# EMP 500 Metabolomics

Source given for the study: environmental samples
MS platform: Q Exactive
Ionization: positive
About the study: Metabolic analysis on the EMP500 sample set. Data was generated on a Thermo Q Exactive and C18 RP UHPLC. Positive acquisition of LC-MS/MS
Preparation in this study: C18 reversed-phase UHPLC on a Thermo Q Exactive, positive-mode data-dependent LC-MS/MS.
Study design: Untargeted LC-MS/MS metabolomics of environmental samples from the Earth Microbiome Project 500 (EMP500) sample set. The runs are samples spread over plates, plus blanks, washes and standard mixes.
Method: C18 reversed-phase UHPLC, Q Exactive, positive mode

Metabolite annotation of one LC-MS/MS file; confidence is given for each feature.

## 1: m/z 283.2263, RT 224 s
**strong** 57.070 [C4H9+], 81.070 [C6H9+], 95.086 [C7H11+], 109.101 [C8H13+], 121.101 [C9H13+]
**medium** 55.055 [C4H7+], 67.055 [C5H7+], 69.070 [C5H9+], 71.086 [C5H11+], 79.054 [C6H7+], 83.086 [C6H11+], 85.065 [C5H9O+], 93.070 [C7H9+], 97.065 [C6H9O+], 97.101 [C7H13+], 99.081 [C6H11O+], 107.086 [C8H11+], 111.081 [C7H11O+], 123.117 [C9H15+], 127.112, 135.117 [C10H15+], 139.112 [C9H15O+], 149.096, 149.133 [C11H17+], 205.195, 219.176, 251.200, 265.219
Which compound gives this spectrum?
Level 3: related to FA 18:3;O, with -C (-12.0000 Da). (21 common, 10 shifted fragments) So [M+H]+ of C17H30O3. The formula is firmer than the structure.

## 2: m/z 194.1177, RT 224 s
**strong** 194.118 [C11H16NO2+ precursor]
**medium** 58.066 [C3H8N+], 135.044 [C8H7O2+ (loss of C3H9N)]
**weak** 56.965, 67.055 [C5H7+], 69.070 [C5H9+], 79.055 [C6H7+], 81.034, 81.070 [C6H9+], 89.060, 91.054 [C7H7+], 93.070 [C7H9+], 95.049 [C6H7O+ (loss of C5H9NO)], 95.086 [C7H11+ (loss of C4H5NO2)], 105.070 [C8H9+ (loss of C3H7NO2)], 107.049 [C7H7O+ (loss of C4H9NO)], 107.086 [C8H11+ (loss of C3H5NO2)], 109.065, 109.101 [C8H13+ (loss of C3H3NO2)], 119.086 [C9H11+ (loss of C2H5NO2)], 121.101 [C9H13+ (loss of C2H3NO2)], 133.101 [C10H13+ (loss of CH3NO2)], 135.117 [C10H15+ (loss of CHNO2)], 136.048, 147.117, 149.133, 175.112, 175.148
What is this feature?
Ion formula C11H16NO2+; adduct and structure open.
Ranked candidates for C11H16NO2 [M]+: (4-carboxyphenyl)methyl-trimethylazanium, C[N+](C)(C)Cc1ccc(C(=O)O)cc1 (30%); something else (70%)

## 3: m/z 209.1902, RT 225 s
**strong** 153.128 [C10H17O+ (loss of C4H8)], 209.190 [C14H25O+ precursor]
**medium** 57.070 [C4H9+], 83.086 [C6H11+], 85.101 [C6H13+], 95.086 [C7H11+], 107.086 [C8H11+], 109.101 [C8H13+], 111.081 [C7H11O+ (loss of C7H14)], 121.101 [C9H13+ (loss of C5H12O)], 125.096 [C8H13O+ (loss of C6H12)], 135.117 [C10H15+ (loss of C4H10O)], 167.143 [C11H19O+ (loss of C3H6)]
**weak** 55.055 [C4H7+], 59.050 [C3H7O+], 69.070 [C5H9+], 81.070 [C6H9+], 83.049 [C5H7O+], 85.065 [C5H9O+], 93.070 [C7H9+], 97.065 [C6H9O+], 97.101 [C7H13+], 111.117 [C8H15+ (loss of C6H10O)], 123.117 [C9H15+ (loss of C5H10O)], 139.112 [C9H15O+ (loss of C5H10)], 149.133 [C11H17+ (loss of C3H8O)], 151.148 [C11H19+ (loss of C3H6O)], 191.180 [C14H23+ (loss of H2O)]
Best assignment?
Ion formula C14H25O+; adduct and structure open.
Ranked candidates for C14H26O2 [M+H-H2O]+: 2,4,7,9-Tetramethyl-5-decyne-4,7-diol, CC(C)CC(C)(O)C#CC(C)(O)CC(C)C (30%); something else (70%)

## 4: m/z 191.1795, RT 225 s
**strong** 135.117 [C10H15+ (loss of C4H8)]
**medium** 83.086 [C6H11+], 107.086 [C8H11+ (loss of C6H12)], 119.086 [C9H11+ (loss of C5H12)], 121.101 [C9H13+ (loss of C5H10)], 149.133 [C11H17+ (loss of C3H6)], 191.180 [C14H23+ precursor]
**weak** 55.055 [C4H7+], 57.070 [C4H9+], 69.070 [C5H9+], 79.054, 91.054, 93.070 [C7H9+ (loss of C7H14)], 95.086 [C7H11+ (loss of C7H12)], 97.101, 105.070, 109.101 [C8H13+ (loss of C6H10)], 123.117, 131.086, 133.101, 136.120
Best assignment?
Ion formula C14H23+; adduct and structure open.

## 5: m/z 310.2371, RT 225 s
**strong** 95.086 [C7H11+], 113.096 [C7H13O+], 199.148 [C15H19+]
**medium** 81.070 [C6H9+], 85.065 [C5H9O+], 93.070 [C7H9+], 97.065 [C6H9O+], 105.070 [C8H9+], 107.086 [C8H11+], 111.081 [C7H11O+], 113.060 [C6H9O2+], 119.086 [C9H11+], 121.101 [C9H13+], 131.086 [C10H11+], 133.101 [C10H13+], 143.086 [C11H11+], 145.101 [C11H13+], 147.117 [C11H15+], 149.096 [C10H13O+], 157.101 [C12H13+], 159.117 [C12H15+], 183.117, 197.133 [C15H17+], 215.180 [C16H23+ (loss of C2H9NO3)], 217.159 [C15H21O+ (loss of C3H11NO2)], 239.180 [C18H23+ (loss of H9NO3)], 257.190 [C18H25O+ (loss of 2 H2O + NH3)], 275.200 [C18H27O2+ (loss of H2O + NH3)]
What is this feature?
Ion formula probably C18H32NO3+.

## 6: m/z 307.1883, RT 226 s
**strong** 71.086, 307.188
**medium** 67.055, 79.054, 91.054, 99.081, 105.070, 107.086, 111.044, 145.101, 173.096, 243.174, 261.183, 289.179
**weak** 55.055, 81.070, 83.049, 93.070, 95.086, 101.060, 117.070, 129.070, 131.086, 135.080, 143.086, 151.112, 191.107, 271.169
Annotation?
Not annotated.

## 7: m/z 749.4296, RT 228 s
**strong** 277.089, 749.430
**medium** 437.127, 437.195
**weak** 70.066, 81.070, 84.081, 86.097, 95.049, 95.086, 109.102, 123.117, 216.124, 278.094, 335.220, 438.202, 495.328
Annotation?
No annotation.

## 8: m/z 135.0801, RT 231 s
**strong** 107.086 [C8H11+ (loss of CO)]
**medium** 91.054 [C7H7+ (loss of C2H4O)], 135.081 [C9H11O+ precursor]
**weak** 79.055 [C6H7+ (loss of C3H4O)], 93.070 [C7H9+ (loss of C2H2O)], 105.070 [C8H9+ (loss of CH2O)], 108.089, 109.065 [C7H9O+ (loss of C2H2)], 119.061
Best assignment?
Ion formula C9H11O+; adduct and structure open. Likely class: Benzene and substituted derivatives.

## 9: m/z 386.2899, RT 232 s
**strong** 72.081 [C4H10N+]
**medium** 118.086 [C5H12NO2+], 229.200, 322.274 [C20H36NO2+ (loss of CH2O2 + H2O)]
**weak** 55.055 [C4H7+], 57.070 [C4H9+], 67.055 [C5H7+], 69.070, 81.070 [C6H9+], 85.102 [C6H13+], 86.097 [C5H12N+], 93.070, 95.086 [C7H11+], 97.101 [C7H13+], 107.086, 109.101 [C8H13+], 113.096, 121.101 [C9H13+], 125.096 [C8H13O+], 127.112 [C8H15O+], 132.102, 223.207, 228.196 [C13H26NO2+], 251.201 [C16H27O2+], 323.278, 340.286, 350.270, 368.280 [C21H38NO4+ (loss of H2O)]
Annotation?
C21H40NO5+; most likely C21H39NO5 as [M+H]+. No structure assigned. Likely class: Carboxylic acids and derivatives.

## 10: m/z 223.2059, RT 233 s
**strong** 81.070 [C6H9+], 95.086 [C7H11+], 121.101 [C9H13+], 141.128 [C9H17O+ (loss of C6H10)], 223.206 [C15H27O+ precursor]
**medium** 55.018 [C3H3O+], 55.055 [C4H7+], 57.034 [C3H5O+], 57.070 [C4H9+], 67.055 [C5H7+], 69.070 [C5H9+], 79.055 [C6H7+], 83.086 [C6H11+], 85.101 [C6H13+], 93.070 [C7H9+], 97.101 [C7H13+], 107.086 [C8H11+], 109.101 [C8H13+], 111.081 [C7H11O+], 113.096 [C7H13O+], 123.117 [C9H15+], 125.096 [C8H13O+ (loss of C7H14)], 135.117 [C10H15+ (loss of C5H12O)], 149.133 [C11H17+ (loss of C4H10O)], 155.143 [C10H19O+ (loss of C5H8)], 205.195 [C15H25+ (loss of H2O)]
**weak** 71.050 [C4H7O+], 127.112 [C8H15O+ (loss of C7H12)]
What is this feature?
Ion formula C15H27O+; adduct and structure open.

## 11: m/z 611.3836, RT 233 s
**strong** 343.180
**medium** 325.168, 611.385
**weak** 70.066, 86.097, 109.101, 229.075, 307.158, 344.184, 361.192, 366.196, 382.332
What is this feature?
No annotation.

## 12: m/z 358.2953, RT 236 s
**strong** 67.055 [C5H7+], 69.070 [C5H9+], 79.055 [C6H7+], 81.070 [C6H9+], 93.070 [C7H9+], 95.086 [C7H11+], 105.070 [C8H9+], 107.086 [C8H11+], 109.101 [C8H13+], 119.086 [C9H11+], 121.101 [C9H13+], 123.081 [C8H11O+], 137.046, 341.211
**medium** 57.070 [C4H9+], 83.086 [C6H11+], 86.097 [C5H12N+], 91.054 [C7H7+], 107.049 [C7H7O+], 117.070 [C9H9+], 123.117 [C9H15+], 131.086 [C10H11+], 133.101 [C10H13+], 135.081 [C9H11O+], 151.075 [C9H11O2+], 151.112 [C10H15O+], 277.216 [C18H29O2+ (loss of C2H11NO2)], 305.212
What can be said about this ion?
Ion formula C20H40NO4+; adduct and structure open.
